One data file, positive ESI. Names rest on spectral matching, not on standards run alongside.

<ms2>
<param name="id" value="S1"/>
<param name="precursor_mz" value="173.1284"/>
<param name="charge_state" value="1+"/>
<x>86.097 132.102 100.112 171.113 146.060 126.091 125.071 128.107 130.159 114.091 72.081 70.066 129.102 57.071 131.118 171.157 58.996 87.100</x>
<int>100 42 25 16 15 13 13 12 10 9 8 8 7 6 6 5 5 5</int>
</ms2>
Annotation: Composition C8H17N2O2+; not identified further. Likely class: Carboxylic acids and derivatives. Eluted at 207 s. Energy setting: 30.

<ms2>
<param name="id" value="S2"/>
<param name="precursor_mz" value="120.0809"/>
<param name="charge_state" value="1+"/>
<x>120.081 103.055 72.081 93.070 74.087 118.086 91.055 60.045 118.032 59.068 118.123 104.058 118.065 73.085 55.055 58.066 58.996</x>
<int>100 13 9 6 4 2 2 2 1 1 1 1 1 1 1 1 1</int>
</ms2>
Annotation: Composition C8H10N+; not identified further. Possibly formed in the source. Eluted at 214 s. Energy setting: 30.

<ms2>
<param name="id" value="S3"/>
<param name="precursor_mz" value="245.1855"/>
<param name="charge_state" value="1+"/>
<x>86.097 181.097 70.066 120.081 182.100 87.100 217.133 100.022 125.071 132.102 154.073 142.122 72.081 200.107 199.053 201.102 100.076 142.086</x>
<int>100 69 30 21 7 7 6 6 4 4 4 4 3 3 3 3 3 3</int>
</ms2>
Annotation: Ion C12H25N2O3+, likely [M+H]+ of C12H24N2O3; structure open. Likely class: Carboxylic acids and derivatives. Eluted at 215 s. Energy setting: 30.
Possible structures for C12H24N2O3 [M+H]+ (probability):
- Leucylleucine, CC(C)CC(N)C(=O)NC(CC(C)C)C(=O)O: 0.30
- H-Leu-Ile-OH, CCC(C)C(NC(=O)C(N)CC(C)C)C(=O)O: 0.05
- Isoleucylisoleucine, CCC(C)C(N)C(=O)NC(C(=O)O)C(C)CC: 0.03
- H-Ile-Leu-OH, CCC(C)C(N)C(=O)NC(CC(C)C)C(=O)O: 0.03
- not listed: 0.59

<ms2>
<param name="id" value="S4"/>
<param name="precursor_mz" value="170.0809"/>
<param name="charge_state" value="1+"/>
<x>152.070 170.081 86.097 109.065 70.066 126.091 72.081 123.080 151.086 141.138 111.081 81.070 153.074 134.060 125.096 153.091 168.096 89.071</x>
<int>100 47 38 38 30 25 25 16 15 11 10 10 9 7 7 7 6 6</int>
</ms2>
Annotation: Composition C8H12NO3+; not identified further. Eluted at 217 s. Energy setting: 30.

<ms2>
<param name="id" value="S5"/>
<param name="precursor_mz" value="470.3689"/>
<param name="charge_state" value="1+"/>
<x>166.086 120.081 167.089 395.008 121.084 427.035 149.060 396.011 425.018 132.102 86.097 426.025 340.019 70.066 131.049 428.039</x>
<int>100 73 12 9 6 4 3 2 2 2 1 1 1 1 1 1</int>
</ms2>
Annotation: Not annotated. Eluted at 219 s. Energy setting: 30.

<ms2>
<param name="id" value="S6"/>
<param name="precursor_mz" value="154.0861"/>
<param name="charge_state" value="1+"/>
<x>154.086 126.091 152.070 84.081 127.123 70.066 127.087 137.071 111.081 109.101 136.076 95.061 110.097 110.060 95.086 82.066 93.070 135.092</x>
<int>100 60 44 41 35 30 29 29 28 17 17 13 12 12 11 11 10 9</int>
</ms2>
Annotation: Composition C8H12NO2+; not identified further. Eluted at 219 s. Energy setting: 30.

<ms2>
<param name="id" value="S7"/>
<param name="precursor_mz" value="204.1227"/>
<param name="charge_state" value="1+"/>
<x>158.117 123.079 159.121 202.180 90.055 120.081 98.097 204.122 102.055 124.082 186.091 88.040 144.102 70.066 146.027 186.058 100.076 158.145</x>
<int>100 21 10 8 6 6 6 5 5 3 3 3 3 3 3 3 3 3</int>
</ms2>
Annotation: Composition C9H18NO4+; not identified further. Likely class: Carboxylic acids and derivatives. Eluted at 220 s. Energy setting: 30.

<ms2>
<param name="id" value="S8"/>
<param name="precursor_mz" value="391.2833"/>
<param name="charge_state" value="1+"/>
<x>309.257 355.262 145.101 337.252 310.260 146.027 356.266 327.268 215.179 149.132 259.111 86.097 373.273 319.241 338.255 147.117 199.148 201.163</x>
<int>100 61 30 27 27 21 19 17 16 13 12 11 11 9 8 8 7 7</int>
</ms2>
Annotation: Neutral formula C24H38O4 ([M+H]+); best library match 12-Ketolithocholic acid, SMILES CC(CCC(=O)O)C1CCC2C3CCC4CC(O)CCC4(C)C3CC(=O)C12C. Eluted at 221 s. Energy setting: 30.

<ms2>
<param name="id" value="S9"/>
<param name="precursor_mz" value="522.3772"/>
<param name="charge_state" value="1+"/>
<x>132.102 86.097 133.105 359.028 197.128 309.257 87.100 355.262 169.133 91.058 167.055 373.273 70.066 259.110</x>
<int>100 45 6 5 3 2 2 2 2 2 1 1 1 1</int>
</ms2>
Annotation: Tentative composition C30H52NO6+. Eluted at 221 s. Energy setting: 30.
Possible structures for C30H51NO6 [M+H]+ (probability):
- CCC(C)C(NC1CCC2(C)C(C1)CC(O)C1C2CC(O)C2(C)C(C(C)CCC(=O)O)CCC12)C(=O)O: 0.10
- CC(C)CC(NC1CCC2(C)C(C1)CC(O)C1C2CC(O)C2(C)C(C(C)CCC(=O)O)CCC12)C(=O)O: 0.04
- CC(C)CC(NC(=O)CCC(C)C1CCC2C3C(O)C(O)C4CC(O)CCC4(C)C3CCC12C)C(=O)O (in silico): 0.03
- not listed: 0.83

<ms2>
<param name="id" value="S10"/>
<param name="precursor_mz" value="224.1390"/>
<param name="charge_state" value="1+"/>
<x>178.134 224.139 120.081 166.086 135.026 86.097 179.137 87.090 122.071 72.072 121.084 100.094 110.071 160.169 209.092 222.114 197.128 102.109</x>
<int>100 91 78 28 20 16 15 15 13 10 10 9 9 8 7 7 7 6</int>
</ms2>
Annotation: Ion C11H18N3O2+, likely [M+H]+ of C11H17N3O2; structure open. Likely class: Carboxylic acids and derivatives. Eluted at 222 s. Energy setting: 30.

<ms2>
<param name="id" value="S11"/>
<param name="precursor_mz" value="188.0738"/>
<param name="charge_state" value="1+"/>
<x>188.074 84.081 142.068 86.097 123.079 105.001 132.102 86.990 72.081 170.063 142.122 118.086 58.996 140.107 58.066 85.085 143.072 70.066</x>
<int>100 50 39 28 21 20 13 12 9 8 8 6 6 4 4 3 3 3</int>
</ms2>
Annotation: Composition C8H14NO2S+; not identified further. Likely class: Carboxylic acids and derivatives. Eluted at 223 s. Energy setting: 30.

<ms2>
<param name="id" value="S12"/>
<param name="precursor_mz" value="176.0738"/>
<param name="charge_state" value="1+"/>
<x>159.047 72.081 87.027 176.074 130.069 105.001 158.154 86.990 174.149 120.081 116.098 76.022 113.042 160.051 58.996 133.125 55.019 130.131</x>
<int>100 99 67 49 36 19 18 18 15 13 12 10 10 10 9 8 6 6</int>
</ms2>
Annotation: Ion C7H14NO2S+, likely [M+H]+ of C7H13NO2S; structure open. Likely class: Carboxylic acids and derivatives. Eluted at 223 s. Energy setting: 30.

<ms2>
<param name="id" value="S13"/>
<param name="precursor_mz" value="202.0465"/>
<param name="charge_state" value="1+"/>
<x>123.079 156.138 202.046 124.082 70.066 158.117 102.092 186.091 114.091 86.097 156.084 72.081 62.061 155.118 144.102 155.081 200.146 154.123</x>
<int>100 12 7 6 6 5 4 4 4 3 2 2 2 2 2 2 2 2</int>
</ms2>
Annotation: Unknown. Eluted at 223 s. Energy setting: 30.

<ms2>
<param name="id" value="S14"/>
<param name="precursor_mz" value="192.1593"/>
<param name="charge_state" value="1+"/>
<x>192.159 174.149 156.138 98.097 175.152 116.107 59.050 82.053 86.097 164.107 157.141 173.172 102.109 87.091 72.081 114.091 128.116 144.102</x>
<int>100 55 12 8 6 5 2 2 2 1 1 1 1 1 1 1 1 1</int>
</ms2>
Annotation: Level 2: Triisopropanolamine | C9H21NO3 | [M+H]+ | C(C(C)O)N(CC(C)O)CC(C)O. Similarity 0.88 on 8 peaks. Eluted at 224 s. Energy setting: 30.

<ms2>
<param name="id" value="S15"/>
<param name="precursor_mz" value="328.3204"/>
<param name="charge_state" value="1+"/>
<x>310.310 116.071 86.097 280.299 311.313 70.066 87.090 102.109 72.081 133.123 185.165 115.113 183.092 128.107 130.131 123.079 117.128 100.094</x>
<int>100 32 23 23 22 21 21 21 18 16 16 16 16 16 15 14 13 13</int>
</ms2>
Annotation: Composition C20H42NO2+; not identified further. Eluted at 225 s. Energy setting: 30.

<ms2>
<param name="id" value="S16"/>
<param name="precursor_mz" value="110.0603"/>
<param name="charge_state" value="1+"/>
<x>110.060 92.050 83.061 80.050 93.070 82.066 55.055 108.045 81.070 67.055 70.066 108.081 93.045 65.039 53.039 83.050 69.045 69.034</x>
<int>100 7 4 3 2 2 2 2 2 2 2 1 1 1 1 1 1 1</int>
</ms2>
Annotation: Ion C6H8NO+, likely [M+H]+ of C6H7NO; structure open. Eluted at 227 s. Energy setting: 30.

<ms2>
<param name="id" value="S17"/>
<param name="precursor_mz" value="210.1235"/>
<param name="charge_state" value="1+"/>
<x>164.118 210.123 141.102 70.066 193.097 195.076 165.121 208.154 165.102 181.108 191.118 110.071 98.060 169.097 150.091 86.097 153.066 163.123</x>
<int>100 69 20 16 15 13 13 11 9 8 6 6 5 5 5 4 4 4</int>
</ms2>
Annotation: Ion C10H16N3O2+, likely [M+H]+ of C10H15N3O2; structure open. Eluted at 227 s. Energy setting: 30.
Possible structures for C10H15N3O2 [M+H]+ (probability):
- 3-methyl-2-(pyrazin-2-ylmethylamino)butanoic acid, CC(C)C(NCc1cnccn1)C(=O)O: 0.19
- not listed: 0.81

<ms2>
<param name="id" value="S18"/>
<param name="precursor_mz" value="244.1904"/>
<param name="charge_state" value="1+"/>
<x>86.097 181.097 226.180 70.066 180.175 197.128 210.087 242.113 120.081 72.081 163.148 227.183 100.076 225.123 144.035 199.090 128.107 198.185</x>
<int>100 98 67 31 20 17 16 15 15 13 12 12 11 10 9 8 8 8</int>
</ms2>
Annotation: Composition C13H26NO3+; not identified further. Eluted at 228 s. Energy setting: 30.

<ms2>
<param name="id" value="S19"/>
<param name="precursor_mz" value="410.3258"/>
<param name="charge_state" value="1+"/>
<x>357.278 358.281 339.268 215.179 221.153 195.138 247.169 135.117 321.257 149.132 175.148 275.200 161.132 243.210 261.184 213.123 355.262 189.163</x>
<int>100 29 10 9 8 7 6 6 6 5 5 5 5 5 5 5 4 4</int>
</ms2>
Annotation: Formula C24H40O4, ion [M+NH4]+. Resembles Deoxycholic acid (CC(CCC(=O)O)C1CCC2C3CCC4CC(O)CCC4(C)C3CC(O)C12C) but not peak for peak; possibly an isomer. Could also be ChenoDeoxyCholic acid (CC(CCC(=O)O)C1CCC2C3C(O)CC4CC(O)CCC4(C)C3CCC12C). Eluted at 229 s. Energy setting: 30.

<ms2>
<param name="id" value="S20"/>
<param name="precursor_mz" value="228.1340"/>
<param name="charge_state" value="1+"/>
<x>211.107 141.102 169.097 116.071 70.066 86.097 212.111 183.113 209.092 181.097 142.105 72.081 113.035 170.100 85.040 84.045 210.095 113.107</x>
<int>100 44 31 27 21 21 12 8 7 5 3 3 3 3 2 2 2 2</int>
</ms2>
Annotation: Ion C10H18N3O3+, likely [M+H]+ of C10H17N3O3; structure open. Likely class: Carboxylic acids and derivatives. Eluted at 230 s. Energy setting: 30.
Possible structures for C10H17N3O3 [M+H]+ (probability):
- Cordycedipeptide A, CCC(C)C1NC(=O)C(CC(N)=O)NC1=O: 0.39
- CC(C)CC1NC(=O)C(CC(N)=O)NC1=O: 0.20
- not listed: 0.41

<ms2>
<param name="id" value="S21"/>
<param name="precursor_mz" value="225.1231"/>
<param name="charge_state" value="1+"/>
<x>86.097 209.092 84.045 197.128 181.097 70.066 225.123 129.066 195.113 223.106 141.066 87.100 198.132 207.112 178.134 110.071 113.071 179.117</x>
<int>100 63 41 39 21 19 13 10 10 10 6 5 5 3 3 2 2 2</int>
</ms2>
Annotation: Composition C11H17N2O3+; not identified further. Eluted at 230 s. Energy setting: 30.

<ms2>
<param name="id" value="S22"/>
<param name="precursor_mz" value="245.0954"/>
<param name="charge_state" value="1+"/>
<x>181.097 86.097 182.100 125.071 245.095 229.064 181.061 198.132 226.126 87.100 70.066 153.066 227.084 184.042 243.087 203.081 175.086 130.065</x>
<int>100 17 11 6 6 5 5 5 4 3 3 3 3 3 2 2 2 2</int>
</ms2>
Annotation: Ion C10H17N2O3S+, likely [M+H]+ of C10H16N2O3S; structure open. Likely class: Carboxylic acids and derivatives. Eluted at 231 s. Energy setting: 30.
Possible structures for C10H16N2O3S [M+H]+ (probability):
- Cyclo(L-Pro-OMet), C[S+]([O-])CCC1NC(=O)C2CCCN2C1=O: 0.50
- not listed: 0.50

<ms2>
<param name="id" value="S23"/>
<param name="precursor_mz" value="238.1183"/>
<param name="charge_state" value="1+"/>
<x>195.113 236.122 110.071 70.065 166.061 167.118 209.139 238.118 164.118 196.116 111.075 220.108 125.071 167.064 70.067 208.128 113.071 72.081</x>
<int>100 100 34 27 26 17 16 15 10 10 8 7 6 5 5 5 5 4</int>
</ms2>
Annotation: Composition C11H16N3O3+; not identified further. This ion alone may not settle the call. Eluted at 231 s. Energy setting: 30.

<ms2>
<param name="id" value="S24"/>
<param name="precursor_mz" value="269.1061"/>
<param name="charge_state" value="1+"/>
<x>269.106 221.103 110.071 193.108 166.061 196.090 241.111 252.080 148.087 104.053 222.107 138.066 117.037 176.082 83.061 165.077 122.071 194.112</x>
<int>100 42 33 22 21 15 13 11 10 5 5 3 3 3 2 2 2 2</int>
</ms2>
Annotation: Ion C11H17N4O2S+, likely [M+H]+ of C11H16N4O2S; structure open. Eluted at 231 s. Energy setting: 30.

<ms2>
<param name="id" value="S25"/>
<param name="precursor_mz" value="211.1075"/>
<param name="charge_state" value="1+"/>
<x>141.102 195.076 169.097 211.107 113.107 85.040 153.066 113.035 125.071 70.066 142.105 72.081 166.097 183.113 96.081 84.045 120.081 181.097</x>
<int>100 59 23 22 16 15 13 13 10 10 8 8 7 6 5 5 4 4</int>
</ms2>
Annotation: Tentative composition C10H15N2O3+. Eluted at 232 s. Energy setting: 30.

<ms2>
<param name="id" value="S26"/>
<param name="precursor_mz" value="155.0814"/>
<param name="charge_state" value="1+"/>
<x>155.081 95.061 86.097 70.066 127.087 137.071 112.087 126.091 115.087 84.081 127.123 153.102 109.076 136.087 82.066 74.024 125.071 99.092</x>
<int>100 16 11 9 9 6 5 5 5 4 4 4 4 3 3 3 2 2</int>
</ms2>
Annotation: Composition C7H11N2O2+; not identified further. Possibly formed in the source. Eluted at 233 s. Energy setting: 30.

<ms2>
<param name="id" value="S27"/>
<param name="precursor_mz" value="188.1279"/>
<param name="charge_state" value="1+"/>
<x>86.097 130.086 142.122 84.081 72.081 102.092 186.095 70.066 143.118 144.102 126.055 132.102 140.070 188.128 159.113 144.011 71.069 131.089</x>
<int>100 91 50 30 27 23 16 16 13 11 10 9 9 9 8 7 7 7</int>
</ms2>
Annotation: Ion C9H18NO3+, likely [M+H]+ of C9H17NO3; structure open. Likely class: Carboxylic acids and derivatives. Eluted at 235 s. Energy setting: 30.

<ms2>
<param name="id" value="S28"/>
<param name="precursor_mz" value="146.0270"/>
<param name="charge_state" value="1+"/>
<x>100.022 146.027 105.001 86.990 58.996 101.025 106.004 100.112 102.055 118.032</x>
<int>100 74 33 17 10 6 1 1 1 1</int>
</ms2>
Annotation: Composition C5H8NO2S+; not identified further. Likely class: Carboxylic acids and derivatives. Eluted at 236 s. Energy setting: 30.

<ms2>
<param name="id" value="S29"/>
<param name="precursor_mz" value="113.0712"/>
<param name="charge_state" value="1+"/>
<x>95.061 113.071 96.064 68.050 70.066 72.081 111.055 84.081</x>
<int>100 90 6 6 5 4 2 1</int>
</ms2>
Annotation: Ion C5H9N2O+, likely [M+H]+ of C5H8N2O; structure open. Eluted at 236 s. Energy setting: 30.
Possible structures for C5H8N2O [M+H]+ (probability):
- OCCc1c[nH]cn1: 0.25
- not listed: 0.75

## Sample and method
Organism: Mus musculus gut microbiota
MS platform: Thermo Q Exactive Orbitrap
Time: 24 h
Treatment: 13C-cellulose
Material: culture medium of fecal microbiota
Method: HILIC positive mode
Dose: 4 g/L
Sample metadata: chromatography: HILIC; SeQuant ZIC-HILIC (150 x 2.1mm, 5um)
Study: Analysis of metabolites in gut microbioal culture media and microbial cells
